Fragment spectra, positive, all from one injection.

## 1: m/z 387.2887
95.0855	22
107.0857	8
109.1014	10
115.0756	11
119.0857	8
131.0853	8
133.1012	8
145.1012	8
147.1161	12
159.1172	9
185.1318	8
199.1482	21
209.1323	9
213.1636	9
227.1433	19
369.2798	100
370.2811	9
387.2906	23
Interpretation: C25H42O5, seen as [M+H-2H2O]+; assigned to Cholic Acid, Methyl Ester, COC(=O)CCC(C)C1CCC2C3C(O)CC4CC(O)CCC4(C)C3CC(O)C12C. Likely class: Steroids and steroid derivatives. tR 333 s.
Fragment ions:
387.2906 C25H39O3+ (precursor)
369.2798 C25H37O2+ (H2O lost)
227.1433 C16H19O+ (C9H20O2 lost)
213.1636 C16H21+ (C9H18O3 lost)
209.1323 C16H17+ (C9H22O3 lost)
199.1482 C15H19+ (C10H20O3 lost)
185.1318 C14H17+
159.1172 C12H15+
147.1161 C11H15+
145.1012 C11H13+
133.1012 C10H13+
131.0853 C10H11+
119.0857 C9H11+
115.0756 C6H11O2+
109.1014 C8H13+
107.0857 C8H11+
95.0855 C7H11+
Candidates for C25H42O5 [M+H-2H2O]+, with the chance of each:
91% Cholic Acid, Methyl Ester, COC(=O)CCC(C)C1CCC2C3C(O)CC4CC(O)CCC4(C)C3CC(O)C12C
9% none of these

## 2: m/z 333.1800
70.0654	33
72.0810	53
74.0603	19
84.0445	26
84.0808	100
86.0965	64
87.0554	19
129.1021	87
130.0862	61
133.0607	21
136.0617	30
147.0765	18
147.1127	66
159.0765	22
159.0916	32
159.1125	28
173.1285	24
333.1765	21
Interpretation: Formula only (level 4): C18H24N2O4, [M+H]+. tR 21 s.
Fragment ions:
173.1285 C8H17N2O2+ (C10H8O2 lost)
159.1125 C7H15N2O2+ (C11H10O2 lost)
159.0916 C10H11N2+ (C8H14O4 lost)
159.0765 C6H11N2O3+ (C12H14O lost)
147.1127 C6H15N2O2+ (C12H10O2 lost)
147.0765 C5H11N2O3+ (C13H14O lost)
133.0607 C4H9N2O3+
130.0862 C6H12NO2+
87.0554 C3H7N2O+
86.0965 C5H12N+
84.0808 C5H10N+
84.0445 C4H6NO+
74.0603 C3H8NO+
72.0810 C4H10N+
70.0654 C4H8N+

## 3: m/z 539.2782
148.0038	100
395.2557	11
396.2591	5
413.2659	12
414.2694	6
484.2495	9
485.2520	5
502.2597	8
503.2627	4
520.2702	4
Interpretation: No annotation. tR 240 s.

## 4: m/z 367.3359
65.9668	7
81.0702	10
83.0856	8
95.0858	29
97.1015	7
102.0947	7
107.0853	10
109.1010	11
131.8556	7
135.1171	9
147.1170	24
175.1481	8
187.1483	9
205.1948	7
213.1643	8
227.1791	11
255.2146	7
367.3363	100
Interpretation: Ion formula C27H43+; adduct and structure open. tR 384 s.
Fragment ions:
367.3363 C27H43+ (precursor)
227.1791 C17H23+ (C10H20 lost)
213.1643 C16H21+ (C11H22 lost)
205.1948 C15H25+ (C12H18 lost)
187.1483 C14H19+ (C13H24 lost)
175.1481 C13H19+ (C14H24 lost)
147.1170 C11H15+
135.1171 C10H15+
109.1010 C8H13+
107.0853 C8H11+
97.1015 C7H13+
95.0858 C7H11+
83.0856 C6H11+
81.0702 C6H9+
Candidates, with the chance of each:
25% 7alpha-Hydroxycholesterol, CC(C)CCCC(C)C1CCC2C3C(O)C=C4CC(O)CCC4(C)C3CCC12C as [M+H-2H2O]+
14% CC(C)CCCC(C)C1CCC2(O)C3CC=C4CC(O)CCC4(C)C3CCC12C as [M+H-2H2O]+
11% CC(C)CCCC(C)C1CCC2C3=CC=C4CC=CCC4(C)C3CCC21C as [M+H]+
9% 22R-hydroxycholesterol (LMST01010086), CC(C)CCC(O)C(C)C1CCC2C3CC=C4CC(O)CCC4(C)C3CCC12C as [M+H-2H2O]+
41% none of these

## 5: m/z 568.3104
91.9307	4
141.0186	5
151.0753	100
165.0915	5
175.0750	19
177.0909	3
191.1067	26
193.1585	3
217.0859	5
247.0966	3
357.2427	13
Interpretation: Likely formula C29H42O10 ([M+NH4]+, ion C29H46NO10+). tR 314 s.
Fragment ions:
357.2427 C23H33O3+
217.0859 C13H13O3+
191.1067 C12H15O2+
175.0750 C11H11O2+
165.0915 C10H13O2+
151.0753 C9H11O2+
141.0186 C6H5O4+

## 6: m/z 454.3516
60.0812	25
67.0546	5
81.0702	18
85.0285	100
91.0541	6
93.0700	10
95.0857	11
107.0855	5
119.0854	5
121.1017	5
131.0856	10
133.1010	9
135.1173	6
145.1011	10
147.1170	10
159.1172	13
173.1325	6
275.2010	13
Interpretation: CAR 19:2;O, C26H47NO5, [M+H]+; acylcarnitine by its class-specific fragments. The places of the oxygens and of any double bond are not determined. tR 292 s.
Fragment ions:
173.1325 C13H17+
159.1172 C12H15+
147.1170 C11H15+
145.1011 C11H13+
135.1173 C10H15+
133.1010 C10H13+
131.0856 C10H11+
121.1017 C9H13+
119.0854 C9H11+
107.0855 C8H11+
95.0857 C7H11+
93.0700 C7H9+
91.0541 C7H7+
85.0285 C4H5O2+
81.0702 C6H9+
67.0546 C5H7+
60.0812 C3H10N+

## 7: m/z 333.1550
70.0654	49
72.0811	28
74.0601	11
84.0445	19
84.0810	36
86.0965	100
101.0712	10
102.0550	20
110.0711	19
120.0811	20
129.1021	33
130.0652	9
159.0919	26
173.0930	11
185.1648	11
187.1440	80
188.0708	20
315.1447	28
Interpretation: Likely formula C16H20N4O4 ([M+H]+, ion C16H21N4O4+). tR 82 s.
Fragment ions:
315.1447 C16H19N4O3+ (H2O lost)
188.0708 C11H10NO2+ (C5H11N3O2 lost)
173.0930 C7H13N2O3+ (C9H8N2O lost)
159.0919 C10H11N2+ (C6H10N2O4 lost)
130.0652 C9H8N+
120.0811 C8H10N+
110.0711 C5H8N3+
102.0550 C4H8NO2+
101.0712 C4H9N2O+
86.0965 C5H12N+
84.0810 C5H10N+
84.0445 C4H6NO+
74.0601 C3H8NO+
72.0811 C4H10N+
70.0654 C4H8N+
Candidates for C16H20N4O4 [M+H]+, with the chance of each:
43% Glutaminyl-tryptophan, NC(=O)CCC(N)C(=O)NC(Cc1c[nH]c2ccccc12)C(=O)O
4% CC(NC(=O)CN)C(=O)NC(Cc1c[nH]c2ccccc12)C(=O)O
53% none of these

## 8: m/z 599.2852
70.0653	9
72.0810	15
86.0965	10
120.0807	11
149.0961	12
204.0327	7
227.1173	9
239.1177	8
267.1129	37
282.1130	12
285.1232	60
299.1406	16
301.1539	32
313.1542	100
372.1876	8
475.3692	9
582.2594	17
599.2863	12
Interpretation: Likely formula C34H38N4O6 ([M+H]+, ion C34H39N4O6+). Likely class: Tetrapyrroles and derivatives. tR 287 s.
Fragment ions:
599.2863 C34H39N4O6+ (precursor)
582.2594 C34H36N3O6+ (NH3 lost)
313.1542 C18H21N2O3+
301.1539 C17H21N2O3+
299.1406 C20H17N3+•
285.1232 C16H17N2O3+
282.1130 C17H16NO3+
267.1129 C16H15N2O2+
239.1177 C15H15N2O+
227.1173 C14H15N2O+
149.0961 C10H13O+
120.0807 C8H10N+
86.0965 C5H12N+
72.0810 C4H10N+
70.0653 C4H8N+
Candidates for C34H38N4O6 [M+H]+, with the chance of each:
11% C=CC1=C(C)C(=Cc2[nH]c(Cc3[nH]c(C=C4NC(=O)C(C)=C4C=C)c(C)c3CCC(=O)O)c(CCC(=O)OC)c2C)NC1=O
5% C=CC1=C(C)C(=O)NC1=Cc1[nH]c(Cc2[nH]c(C=C3NC(=O)C(C)=C3C=C)c(C)c2CCC(=O)OC)c(CCC(=O)O)c1C
5% C=CC1=C(C)C(=O)NC1=CC1=NC(C(C)c2[nH]c(C=C3NC(=O)C(C)=C3C=C)c(C)c2CCC(=O)O)C(CCC(=O)O)=C1C
79% none of these

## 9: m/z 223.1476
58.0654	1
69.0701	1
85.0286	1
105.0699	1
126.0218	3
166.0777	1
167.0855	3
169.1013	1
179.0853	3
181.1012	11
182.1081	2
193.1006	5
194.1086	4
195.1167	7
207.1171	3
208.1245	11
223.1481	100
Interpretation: Ion formula C17H19+; adduct and structure open. tR 240 s.
Fragment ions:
223.1481 C17H19+ (precursor)
208.1245 C16H16+•
207.1171 C16H15+ (CH4 lost)
195.1167 C15H15+ (C2H4 lost)
194.1086 C15H14+•
193.1006 C15H13+ (C2H6 lost)
182.1081 C14H14+•
181.1012 C14H13+ (C3H6 lost)
179.0853 C14H11+ (C3H8 lost)
169.1013 C13H13+ (C4H6 lost)
167.0855 C13H11+ (C4H8 lost)
105.0699 C8H9+ (C9H10 lost)
69.0701 C5H9+ (C12H10 lost)

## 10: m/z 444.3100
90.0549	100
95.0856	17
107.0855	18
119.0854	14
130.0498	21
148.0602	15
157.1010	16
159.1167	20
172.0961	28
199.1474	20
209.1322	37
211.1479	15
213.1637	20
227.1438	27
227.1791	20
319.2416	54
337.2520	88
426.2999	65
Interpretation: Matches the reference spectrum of Ala-CA. Formula C27H45NO6, ion [M+H-2H2O]+, structure CC(NC(=O)CCC(C)C1CCC2C3C(O)CC4CC(O)CCC4(C)C3CC(O)C12C)C(=O)O. Ambiguous: Ala-aMCA (CC(NC(=O)CCC(C)C1CCC2C3C(O)C(O)C4CC(O)CCC4(C)C3CCC12C)C(=O)O) fits too. tR 272 s.
Fragment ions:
426.2999 C27H40NO3+ (H2O lost)
337.2520 C24H33O+ (C3H9NO3 lost)
319.2416 C24H31+ (C3H11NO4 lost)
227.1791 C17H23+
227.1438 C16H19O+
213.1637 C16H21+
211.1479 C16H19+
209.1322 C16H17+
199.1474 C15H19+
172.0961 C8H14NO3+
159.1167 C12H15+
157.1010 C12H13+
119.0854 C9H11+
107.0855 C8H11+
95.0856 C7H11+
90.0549 C3H8NO2+

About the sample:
Species: Mus musculus
Mass spectrometer: Q Exactive
Material: jejunum
Method: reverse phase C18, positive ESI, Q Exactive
Extract: methanol-water (1:1)
Title: ABX 3D Mouse Plates 1-16
Tags: 3DMouse
